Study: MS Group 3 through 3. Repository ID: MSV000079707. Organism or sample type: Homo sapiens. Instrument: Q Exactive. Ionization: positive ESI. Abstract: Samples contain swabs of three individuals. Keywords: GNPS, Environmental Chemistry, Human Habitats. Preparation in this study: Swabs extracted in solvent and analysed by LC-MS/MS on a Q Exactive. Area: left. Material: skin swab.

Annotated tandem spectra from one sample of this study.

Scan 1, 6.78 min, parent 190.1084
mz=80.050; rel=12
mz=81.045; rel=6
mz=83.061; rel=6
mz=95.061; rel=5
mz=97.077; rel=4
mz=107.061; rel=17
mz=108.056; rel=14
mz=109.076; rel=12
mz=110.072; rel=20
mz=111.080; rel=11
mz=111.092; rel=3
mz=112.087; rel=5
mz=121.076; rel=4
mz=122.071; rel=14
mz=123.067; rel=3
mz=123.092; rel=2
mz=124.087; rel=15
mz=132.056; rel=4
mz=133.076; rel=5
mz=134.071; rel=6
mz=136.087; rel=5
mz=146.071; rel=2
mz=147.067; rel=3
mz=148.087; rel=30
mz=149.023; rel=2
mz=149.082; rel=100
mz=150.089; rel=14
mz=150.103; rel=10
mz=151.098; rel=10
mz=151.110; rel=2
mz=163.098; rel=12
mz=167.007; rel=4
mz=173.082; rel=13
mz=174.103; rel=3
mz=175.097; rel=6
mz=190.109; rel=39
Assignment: The ion is C9H12N5+.
Peak assignments: 190.109: precursor | 173.082: C9H9N4+ (loss of NH3) | 163.098: C8H11N4+ (loss of HCN) | 151.098: C7H11N4+ (loss of C2HN) | 150.103: C8H12N3+ (loss of CN2) | 149.082: C7H9N4+ (loss of C2H3N) | 148.087: C8H10N3+ (loss of CH2N2) | 136.087: C7H10N3+ (loss of C2H2N2) | 134.071: C7H8N3+ (loss of C2H4N2) | 133.076: C8H9N2+ (loss of CH3N3) | 124.087: C6H10N3+ (loss of C3H2N2) | 122.071: C6H8N3+ (loss of C3H4N2) | 112.087: C5H10N3+ (loss of C4H2N2) | 110.072: C5H8N3+ (loss of C4H4N2) | 109.076: C6H9N2+ (loss of C3H3N3) | 108.056: C5H6N3+ (loss of C4H6N2) | 107.061: C6H7N2+ (loss of C3H5N3) | 95.061: C5H7N2+ (loss of C4H5N3) | 83.061: C4H7N2+ | 81.045: C4H5N2+ | 80.050: C5H6N+

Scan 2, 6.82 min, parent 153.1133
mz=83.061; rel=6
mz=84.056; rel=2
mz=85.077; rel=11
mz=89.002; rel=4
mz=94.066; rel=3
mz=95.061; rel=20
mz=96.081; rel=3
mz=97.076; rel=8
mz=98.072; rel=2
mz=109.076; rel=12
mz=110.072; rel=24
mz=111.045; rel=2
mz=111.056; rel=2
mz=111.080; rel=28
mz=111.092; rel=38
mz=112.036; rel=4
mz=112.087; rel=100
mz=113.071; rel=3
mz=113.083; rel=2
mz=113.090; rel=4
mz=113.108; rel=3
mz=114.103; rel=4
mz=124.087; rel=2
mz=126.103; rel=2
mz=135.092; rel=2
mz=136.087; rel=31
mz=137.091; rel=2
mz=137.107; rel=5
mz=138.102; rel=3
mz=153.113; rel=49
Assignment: The ion is C7H13N4+.
Peak assignments: 153.113: precursor | 136.087: C7H10N3+ (loss of NH3) | 114.103: C5H12N3+ (loss of C2HN) | 112.087: C5H10N3+ (loss of C2H3N) | 111.092: C6H11N2+ (loss of CH2N2) | 110.072: C5H8N3+ (loss of C2H5N) | 109.076: C6H9N2+ (loss of CH4N2) | 97.076: C5H9N2+ (loss of C2H4N2) | 95.061: C5H7N2+ (loss of C2H6N2) | 85.077: C4H9N2+ (loss of C3H4N2) | 83.061: C4H7N2+ (loss of C3H6N2)

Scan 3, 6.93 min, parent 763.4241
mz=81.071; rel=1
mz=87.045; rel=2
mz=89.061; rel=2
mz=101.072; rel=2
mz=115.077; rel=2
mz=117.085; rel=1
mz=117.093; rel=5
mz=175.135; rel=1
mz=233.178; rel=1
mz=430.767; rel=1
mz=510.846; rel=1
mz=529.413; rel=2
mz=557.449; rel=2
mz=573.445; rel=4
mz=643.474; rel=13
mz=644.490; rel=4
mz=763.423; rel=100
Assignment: Unassigned.

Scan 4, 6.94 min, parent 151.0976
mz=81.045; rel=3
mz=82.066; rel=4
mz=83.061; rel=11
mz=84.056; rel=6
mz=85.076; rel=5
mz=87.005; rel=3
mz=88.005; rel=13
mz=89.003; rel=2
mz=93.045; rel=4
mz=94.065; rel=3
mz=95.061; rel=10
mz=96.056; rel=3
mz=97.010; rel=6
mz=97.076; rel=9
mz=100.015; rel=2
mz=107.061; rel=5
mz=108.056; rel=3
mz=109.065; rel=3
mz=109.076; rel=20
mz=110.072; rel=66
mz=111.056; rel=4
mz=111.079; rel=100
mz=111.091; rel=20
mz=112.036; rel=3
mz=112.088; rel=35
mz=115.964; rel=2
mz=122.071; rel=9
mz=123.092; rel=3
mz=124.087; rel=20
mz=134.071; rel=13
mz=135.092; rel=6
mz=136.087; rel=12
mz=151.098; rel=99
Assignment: The ion is C7H11N4+.
Peak assignments: 151.098: precursor | 134.071: C7H8N3+ (loss of NH3) | 124.087: C6H10N3+ (loss of HCN) | 122.071: C6H8N3+ (loss of CH3N) | 112.088: C5H10N3+ (loss of C2HN) | 111.091: C6H11N2+ (loss of CN2) | 110.072: C5H8N3+ (loss of C2H3N) | 109.076: C6H9N2+ (loss of CH2N2) | 107.061: C6H7N2+ (loss of CH4N2) | 97.076: C5H9N2+ (loss of C2H2N2) | 95.061: C5H7N2+ (loss of C2H4N2) | 93.045: C5H5N2+ (loss of C2H6N2) | 85.076: C4H9N2+ (loss of C3H2N2) | 84.056: C3H6N3+ (loss of C4H5N) | 83.061: C4H7N2+ (loss of C3H4N2) | 82.066: C5H8N+ (loss of C2H3N3)

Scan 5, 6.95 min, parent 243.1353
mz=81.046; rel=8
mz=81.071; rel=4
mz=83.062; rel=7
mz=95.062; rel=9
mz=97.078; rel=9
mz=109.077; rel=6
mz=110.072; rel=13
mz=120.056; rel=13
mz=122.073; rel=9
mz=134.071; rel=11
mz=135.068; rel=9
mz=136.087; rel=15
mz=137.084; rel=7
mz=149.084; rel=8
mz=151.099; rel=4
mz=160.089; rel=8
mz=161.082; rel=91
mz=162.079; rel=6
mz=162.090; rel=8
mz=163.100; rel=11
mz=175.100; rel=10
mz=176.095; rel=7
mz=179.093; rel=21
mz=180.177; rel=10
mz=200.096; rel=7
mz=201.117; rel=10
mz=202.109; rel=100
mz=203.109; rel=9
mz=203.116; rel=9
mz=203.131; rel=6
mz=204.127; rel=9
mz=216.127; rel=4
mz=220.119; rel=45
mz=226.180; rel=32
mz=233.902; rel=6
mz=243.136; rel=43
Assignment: The ion is C12H15N6+. This ion alone may not settle the call.
Peak assignments: 243.136: precursor | 202.109: C10H12N5+ (loss of C2H3N) | 161.082: C8H9N4+ (loss of C4H6N2) | 136.087: C7H10N3+ | 134.071: C7H8N3+ | 120.056: C6H6N3+ | 110.072: C5H8N3+

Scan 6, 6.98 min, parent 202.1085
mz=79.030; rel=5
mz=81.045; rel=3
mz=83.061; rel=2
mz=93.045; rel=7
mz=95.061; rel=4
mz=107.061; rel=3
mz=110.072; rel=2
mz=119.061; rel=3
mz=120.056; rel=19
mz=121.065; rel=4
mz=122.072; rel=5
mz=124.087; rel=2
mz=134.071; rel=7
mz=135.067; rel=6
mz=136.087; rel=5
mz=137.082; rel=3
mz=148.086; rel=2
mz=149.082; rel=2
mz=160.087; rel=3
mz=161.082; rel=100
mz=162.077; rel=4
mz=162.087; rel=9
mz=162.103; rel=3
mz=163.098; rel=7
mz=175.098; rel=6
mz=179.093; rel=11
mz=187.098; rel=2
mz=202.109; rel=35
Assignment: The ion is C10H12N5+.
Peak assignments: 202.109: precursor | 175.098: C9H11N4+ (loss of HCN) | 163.098: C8H11N4+ (loss of C2HN) | 161.082: C8H9N4+ (loss of C2H3N) | 136.087: C7H10N3+ (loss of C3H2N2) | 134.071: C7H8N3+ (loss of C3H4N2) | 122.072: C6H8N3+ (loss of C4H4N2) | 120.056: C6H6N3+ (loss of C4H6N2) | 95.061: C5H7N2+ | 93.045: C5H5N2+ | 79.030: C4H3N2+

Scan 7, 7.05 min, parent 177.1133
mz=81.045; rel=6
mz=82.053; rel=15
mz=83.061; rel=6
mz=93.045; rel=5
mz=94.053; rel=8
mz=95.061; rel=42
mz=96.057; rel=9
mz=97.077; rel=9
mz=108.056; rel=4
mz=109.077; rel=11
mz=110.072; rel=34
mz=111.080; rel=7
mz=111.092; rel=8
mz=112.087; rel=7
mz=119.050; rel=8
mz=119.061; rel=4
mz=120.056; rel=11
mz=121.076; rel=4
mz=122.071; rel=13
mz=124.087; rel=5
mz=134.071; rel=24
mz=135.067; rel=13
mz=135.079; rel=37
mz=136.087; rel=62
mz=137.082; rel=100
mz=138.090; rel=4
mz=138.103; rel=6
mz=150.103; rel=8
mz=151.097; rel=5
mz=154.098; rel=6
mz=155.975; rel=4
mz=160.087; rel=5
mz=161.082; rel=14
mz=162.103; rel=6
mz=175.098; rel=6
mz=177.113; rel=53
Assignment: The ion is C9H13N4+.
Peak assignments: 177.113: precursor | 161.082: C8H9N4+ (loss of CH4) | 160.087: C9H10N3+ (loss of NH3) | 151.097: C7H11N4+ (loss of C2H2) | 150.103: C8H12N3+ (loss of HCN) | 138.103: C7H12N3+ (loss of C2HN) | 137.082: C6H9N4+ (loss of C3H4) | 136.087: C7H10N3+ (loss of C2H3N) | 134.071: C7H8N3+ (loss of C2H5N) | 124.087: C6H10N3+ (loss of C3H3N) | 122.071: C6H8N3+ (loss of C3H5N) | 121.076: C7H9N2+ (loss of C2H4N2) | 120.056: C6H6N3+ (loss of C3H7N) | 112.087: C5H10N3+ (loss of C4H3N) | 111.092: C6H11N2+ (loss of C3H2N2) | 110.072: C5H8N3+ (loss of C4H5N) | 109.077: C6H9N2+ (loss of C3H4N2) | 97.077: C5H9N2+ (loss of C4H4N2) | 96.057: C4H6N3+ (loss of C5H7N) | 95.061: C5H7N2+ (loss of C4H6N2) | 93.045: C5H5N2+ (loss of C4H8N2) | 83.061: C4H7N2+ (loss of C5H6N2) | 81.045: C4H5N2+ (loss of C5H8N2)

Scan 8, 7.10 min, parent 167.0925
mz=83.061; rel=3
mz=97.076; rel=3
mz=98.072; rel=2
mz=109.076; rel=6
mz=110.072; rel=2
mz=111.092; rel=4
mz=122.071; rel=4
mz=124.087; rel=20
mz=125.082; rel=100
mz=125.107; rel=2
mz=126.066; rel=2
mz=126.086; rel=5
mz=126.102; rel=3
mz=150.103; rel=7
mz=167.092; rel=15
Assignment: Ion C7H11N4O+, likely [M+H]+ of C7H10N4O; structure open. Likely class: Organonitrogen compounds.
Possible structures for C7H10N4O [M+H]+ (probability): CC(=O)Nc1nc(C)nc(C)n1 (in silico): 6% | CC(=O)Nc1nnc(C)c(C)n1 (in silico): 5% | N-[6-(methylamino)pyrimidin-4-yl]acetamide, CNc1cc(NC(C)=O)ncn1: 4% | none of these: 85%
Peak assignments: 167.092: precursor | 125.082: C5H9N4+ (loss of C2H2O) | 124.087: C6H10N3+ (loss of HNCO) | 111.092: C6H11N2+ (loss of CN2O) | 109.076: C6H9N2+ (loss of CH2N2O)

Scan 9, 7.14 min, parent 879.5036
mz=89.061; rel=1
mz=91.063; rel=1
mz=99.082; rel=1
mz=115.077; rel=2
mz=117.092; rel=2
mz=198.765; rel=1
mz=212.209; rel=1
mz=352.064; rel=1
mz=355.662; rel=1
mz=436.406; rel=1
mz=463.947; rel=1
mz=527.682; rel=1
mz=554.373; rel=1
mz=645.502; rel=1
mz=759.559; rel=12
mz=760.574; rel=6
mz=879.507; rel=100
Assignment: Unassigned.

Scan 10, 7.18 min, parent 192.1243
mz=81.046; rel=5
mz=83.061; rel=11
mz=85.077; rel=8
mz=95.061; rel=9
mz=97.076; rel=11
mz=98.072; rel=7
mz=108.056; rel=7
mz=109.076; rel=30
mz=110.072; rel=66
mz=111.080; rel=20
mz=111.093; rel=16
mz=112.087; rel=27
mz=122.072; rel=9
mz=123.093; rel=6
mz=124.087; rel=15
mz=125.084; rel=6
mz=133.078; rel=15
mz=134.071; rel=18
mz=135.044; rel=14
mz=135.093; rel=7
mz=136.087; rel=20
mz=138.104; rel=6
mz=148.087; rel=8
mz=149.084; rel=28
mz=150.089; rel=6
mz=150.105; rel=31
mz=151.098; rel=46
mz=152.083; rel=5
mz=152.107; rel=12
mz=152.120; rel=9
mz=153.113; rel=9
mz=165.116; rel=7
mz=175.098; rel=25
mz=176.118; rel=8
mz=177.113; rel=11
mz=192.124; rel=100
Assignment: The ion is C9H14N5+.
Peak assignments: 192.124: precursor | 175.098: C9H11N4+ (loss of NH3) | 153.113: C7H13N4+ (loss of C2HN) | 151.098: C7H11N4+ (loss of C2H3N) | 148.087: C8H10N3+ (loss of CH4N2) | 136.087: C7H10N3+ (loss of C2H4N2) | 134.071: C7H8N3+ (loss of C2H6N2) | 124.087: C6H10N3+ (loss of C3H4N2) | 122.072: C6H8N3+ (loss of C3H6N2) | 112.087: C5H10N3+ (loss of C4H4N2) | 110.072: C5H8N3+ (loss of C4H6N2) | 109.076: C6H9N2+ (loss of C3H5N3) | 108.056: C5H6N3+ (loss of C4H8N2) | 98.072: C4H8N3+ (loss of C5H6N2) | 97.076: C5H9N2+ (loss of C4H5N3) | 95.061: C5H7N2+ (loss of C4H7N3) | 85.077: C4H9N2+ | 83.061: C4H7N2+

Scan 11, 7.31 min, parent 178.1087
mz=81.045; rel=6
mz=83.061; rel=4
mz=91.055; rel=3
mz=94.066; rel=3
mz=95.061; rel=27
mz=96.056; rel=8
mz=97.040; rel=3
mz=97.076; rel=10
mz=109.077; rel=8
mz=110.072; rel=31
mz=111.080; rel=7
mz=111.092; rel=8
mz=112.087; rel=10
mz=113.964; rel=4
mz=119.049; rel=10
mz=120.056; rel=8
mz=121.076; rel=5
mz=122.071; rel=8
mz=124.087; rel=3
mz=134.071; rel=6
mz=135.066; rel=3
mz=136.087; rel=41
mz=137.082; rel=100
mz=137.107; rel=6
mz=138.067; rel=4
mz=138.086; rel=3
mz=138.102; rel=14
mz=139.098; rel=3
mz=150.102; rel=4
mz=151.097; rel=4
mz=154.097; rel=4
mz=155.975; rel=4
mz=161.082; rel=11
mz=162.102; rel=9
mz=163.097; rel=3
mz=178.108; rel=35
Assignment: The ion is C8H12N5+.
Peak assignments: 178.108: precursor | 161.082: C8H9N4+ (loss of NH3) | 138.102: C7H12N3+ (loss of CN2) | 137.082: C6H9N4+ (loss of C2H3N) | 136.087: C7H10N3+ (loss of CH2N2) | 134.071: C7H8N3+ (loss of CH4N2) | 122.071: C6H8N3+ (loss of C2H4N2) | 121.076: C7H9N2+ (loss of CH3N3) | 120.056: C6H6N3+ (loss of C2H6N2) | 112.087: C5H10N3+ (loss of C3H2N2) | 111.092: C6H11N2+ (loss of C2HN3) | 110.072: C5H8N3+ (loss of C3H4N2) | 109.077: C6H9N2+ (loss of C2H3N3) | 97.076: C5H9N2+ (loss of C3H3N3) | 96.056: C4H6N3+ (loss of C4H6N2) | 95.061: C5H7N2+ (loss of C3H5N3) | 83.061: C4H7N2+ (loss of C4H5N3) | 81.045: C4H5N2+ (loss of C4H7N3)

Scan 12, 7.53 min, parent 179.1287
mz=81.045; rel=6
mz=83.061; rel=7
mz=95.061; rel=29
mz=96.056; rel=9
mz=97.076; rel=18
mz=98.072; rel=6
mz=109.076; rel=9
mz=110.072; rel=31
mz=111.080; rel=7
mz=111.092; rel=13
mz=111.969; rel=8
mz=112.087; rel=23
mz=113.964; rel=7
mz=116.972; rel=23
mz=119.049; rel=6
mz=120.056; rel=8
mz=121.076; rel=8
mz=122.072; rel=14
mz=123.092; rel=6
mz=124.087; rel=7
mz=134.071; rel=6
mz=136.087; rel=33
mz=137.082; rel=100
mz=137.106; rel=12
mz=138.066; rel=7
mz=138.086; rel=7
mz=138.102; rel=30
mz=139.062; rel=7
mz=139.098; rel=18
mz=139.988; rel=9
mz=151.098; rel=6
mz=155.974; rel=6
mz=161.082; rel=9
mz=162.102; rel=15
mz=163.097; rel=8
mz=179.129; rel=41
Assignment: The ion is C9H15N4+.
Peak assignments: 179.129: precursor | 162.102: C9H12N3+ (loss of NH3) | 151.098: C7H11N4+ (loss of C2H4) | 139.098: C6H11N4+ (loss of C3H4) | 138.102: C7H12N3+ (loss of C2H3N) | 137.082: C6H9N4+ (loss of C3H6) | 136.087: C7H10N3+ (loss of C2H5N) | 134.071: C7H8N3+ (loss of C2H7N) | 124.087: C6H10N3+ (loss of C3H5N) | 122.072: C6H8N3+ (loss of C3H7N) | 121.076: C7H9N2+ (loss of C2H6N2) | 120.056: C6H6N3+ (loss of C3H9N) | 112.087: C5H10N3+ (loss of C4H5N) | 111.092: C6H11N2+ (loss of C3H4N2) | 110.072: C5H8N3+ (loss of C4H7N) | 109.076: C6H9N2+ (loss of C3H6N2) | 98.072: C4H8N3+ (loss of C5H7N) | 97.076: C5H9N2+ (loss of C4H6N2) | 96.056: C4H6N3+ (loss of C5H9N) | 95.061: C5H7N2+ (loss of C4H8N2) | 83.061: C4H7N2+ (loss of C5H8N2) | 81.045: C4H5N2+ (loss of C5H10N2)

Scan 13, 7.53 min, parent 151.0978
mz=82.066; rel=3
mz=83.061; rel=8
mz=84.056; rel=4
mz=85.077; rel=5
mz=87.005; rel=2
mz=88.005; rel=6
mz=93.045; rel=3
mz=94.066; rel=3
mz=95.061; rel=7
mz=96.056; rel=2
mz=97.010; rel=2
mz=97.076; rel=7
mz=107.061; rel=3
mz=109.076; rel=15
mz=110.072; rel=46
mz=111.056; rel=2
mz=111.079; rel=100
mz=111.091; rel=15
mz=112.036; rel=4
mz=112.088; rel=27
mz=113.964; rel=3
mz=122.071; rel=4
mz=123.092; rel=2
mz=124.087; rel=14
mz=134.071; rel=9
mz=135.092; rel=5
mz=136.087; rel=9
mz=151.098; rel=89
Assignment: The ion is C7H11N4+.
Peak assignments: 151.098: precursor | 134.071: C7H8N3+ (loss of NH3) | 124.087: C6H10N3+ (loss of HCN) | 112.088: C5H10N3+ (loss of C2HN) | 111.091: C6H11N2+ (loss of CN2) | 110.072: C5H8N3+ (loss of C2H3N) | 109.076: C6H9N2+ (loss of CH2N2) | 97.076: C5H9N2+ (loss of C2H2N2) | 95.061: C5H7N2+ (loss of C2H4N2) | 85.077: C4H9N2+ (loss of C3H2N2) | 83.061: C4H7N2+ (loss of C3H4N2)

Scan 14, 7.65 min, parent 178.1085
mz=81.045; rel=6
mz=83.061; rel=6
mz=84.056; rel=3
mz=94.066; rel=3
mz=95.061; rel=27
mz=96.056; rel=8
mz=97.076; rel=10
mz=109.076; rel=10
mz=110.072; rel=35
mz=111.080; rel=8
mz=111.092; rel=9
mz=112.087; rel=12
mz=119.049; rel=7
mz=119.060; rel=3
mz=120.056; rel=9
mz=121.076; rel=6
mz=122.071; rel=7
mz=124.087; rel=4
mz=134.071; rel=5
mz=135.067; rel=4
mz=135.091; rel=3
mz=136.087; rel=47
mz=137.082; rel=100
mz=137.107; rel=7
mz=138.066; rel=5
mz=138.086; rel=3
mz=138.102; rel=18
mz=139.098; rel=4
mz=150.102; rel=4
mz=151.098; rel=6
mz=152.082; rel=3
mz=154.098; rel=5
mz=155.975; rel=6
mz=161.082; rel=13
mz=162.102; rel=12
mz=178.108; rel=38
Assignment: The ion is C8H12N5+.
Peak assignments: 178.108: precursor | 161.082: C8H9N4+ (loss of NH3) | 151.098: C7H11N4+ (loss of HCN) | 138.102: C7H12N3+ (loss of CN2) | 137.082: C6H9N4+ (loss of C2H3N) | 136.087: C7H10N3+ (loss of CH2N2) | 134.071: C7H8N3+ (loss of CH4N2) | 122.071: C6H8N3+ (loss of C2H4N2) | 121.076: C7H9N2+ (loss of CH3N3) | 120.056: C6H6N3+ (loss of C2H6N2) | 112.087: C5H10N3+ (loss of C3H2N2) | 111.092: C6H11N2+ (loss of C2HN3) | 110.072: C5H8N3+ (loss of C3H4N2) | 109.076: C6H9N2+ (loss of C2H3N3) | 97.076: C5H9N2+ (loss of C3H3N3) | 96.056: C4H6N3+ (loss of C4H6N2) | 95.061: C5H7N2+ (loss of C3H5N3) | 83.061: C4H7N2+ (loss of C4H5N3) | 81.045: C4H5N2+ (loss of C4H7N3)

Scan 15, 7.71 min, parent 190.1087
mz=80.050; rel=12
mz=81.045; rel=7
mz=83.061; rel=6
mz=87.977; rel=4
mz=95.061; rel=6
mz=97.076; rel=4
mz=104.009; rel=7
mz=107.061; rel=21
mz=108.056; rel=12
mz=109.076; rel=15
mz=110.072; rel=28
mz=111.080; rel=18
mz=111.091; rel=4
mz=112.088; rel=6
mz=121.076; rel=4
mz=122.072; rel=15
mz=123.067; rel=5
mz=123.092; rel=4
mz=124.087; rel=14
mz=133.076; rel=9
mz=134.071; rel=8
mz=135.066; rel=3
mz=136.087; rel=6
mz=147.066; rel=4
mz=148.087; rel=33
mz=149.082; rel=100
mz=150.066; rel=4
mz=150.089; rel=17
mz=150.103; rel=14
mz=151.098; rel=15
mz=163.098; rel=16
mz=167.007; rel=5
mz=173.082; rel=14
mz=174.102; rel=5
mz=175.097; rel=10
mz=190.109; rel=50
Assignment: The ion is C9H12N5+.
Peak assignments: 190.109: precursor | 173.082: C9H9N4+ (loss of NH3) | 163.098: C8H11N4+ (loss of HCN) | 151.098: C7H11N4+ (loss of C2HN) | 150.103: C8H12N3+ (loss of CN2) | 150.089: C7H10N4+• | 149.082: C7H9N4+ (loss of C2H3N) | 148.087: C8H10N3+ (loss of CH2N2) | 147.066: C7H7N4+ (loss of C2H5N) | 136.087: C7H10N3+ (loss of C2H2N2) | 134.071: C7H8N3+ (loss of C2H4N2) | 133.076: C8H9N2+ (loss of CH3N3) | 124.087: C6H10N3+ (loss of C3H2N2) | 122.072: C6H8N3+ (loss of C3H4N2) | 112.088: C5H10N3+ (loss of C4H2N2) | 110.072: C5H8N3+ (loss of C4H4N2) | 109.076: C6H9N2+ (loss of C3H3N3) | 108.056: C5H6N3+ (loss of C4H6N2) | 107.061: C6H7N2+ (loss of C3H5N3) | 97.076: C5H9N2+ (loss of C4H3N3) | 95.061: C5H7N2+ (loss of C4H5N3) | 83.061: C4H7N2+ | 81.045: C4H5N2+ | 80.050: C5H6N+

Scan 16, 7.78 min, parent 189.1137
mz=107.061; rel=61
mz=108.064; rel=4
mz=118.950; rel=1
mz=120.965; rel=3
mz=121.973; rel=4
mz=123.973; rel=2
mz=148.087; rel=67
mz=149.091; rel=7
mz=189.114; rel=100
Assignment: The ion is C10H13N4+.
Peak assignments: 189.114: precursor | 148.087: C8H10N3+ (loss of C2H3N) | 107.061: C6H7N2+ (loss of C4H6N2)

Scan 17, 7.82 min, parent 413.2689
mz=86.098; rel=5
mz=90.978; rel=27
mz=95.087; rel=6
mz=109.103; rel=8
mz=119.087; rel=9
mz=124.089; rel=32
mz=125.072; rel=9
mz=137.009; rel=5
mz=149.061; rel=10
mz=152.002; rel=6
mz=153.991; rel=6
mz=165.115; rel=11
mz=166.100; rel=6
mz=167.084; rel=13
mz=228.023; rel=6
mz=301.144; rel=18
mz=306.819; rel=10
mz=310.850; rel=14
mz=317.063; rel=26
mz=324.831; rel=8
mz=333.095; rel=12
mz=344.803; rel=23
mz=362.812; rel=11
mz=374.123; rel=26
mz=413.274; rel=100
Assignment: No confident match or formula.

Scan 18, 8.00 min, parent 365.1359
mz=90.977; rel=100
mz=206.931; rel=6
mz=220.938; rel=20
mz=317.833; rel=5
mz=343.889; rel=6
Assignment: Unknown.

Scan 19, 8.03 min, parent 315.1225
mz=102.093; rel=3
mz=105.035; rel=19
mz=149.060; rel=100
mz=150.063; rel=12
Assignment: No annotation.

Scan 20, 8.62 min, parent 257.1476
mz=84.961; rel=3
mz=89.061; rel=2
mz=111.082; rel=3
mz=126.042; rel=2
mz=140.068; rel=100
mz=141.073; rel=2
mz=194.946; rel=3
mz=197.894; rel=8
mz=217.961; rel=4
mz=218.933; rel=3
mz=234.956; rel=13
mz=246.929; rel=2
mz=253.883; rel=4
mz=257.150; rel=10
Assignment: The ion is C10H22N2NaO4+. Likely class: Carboxylic acids and derivatives.
Peak assignments: 257.150: precursor | 140.068: C5H11NNaO2+
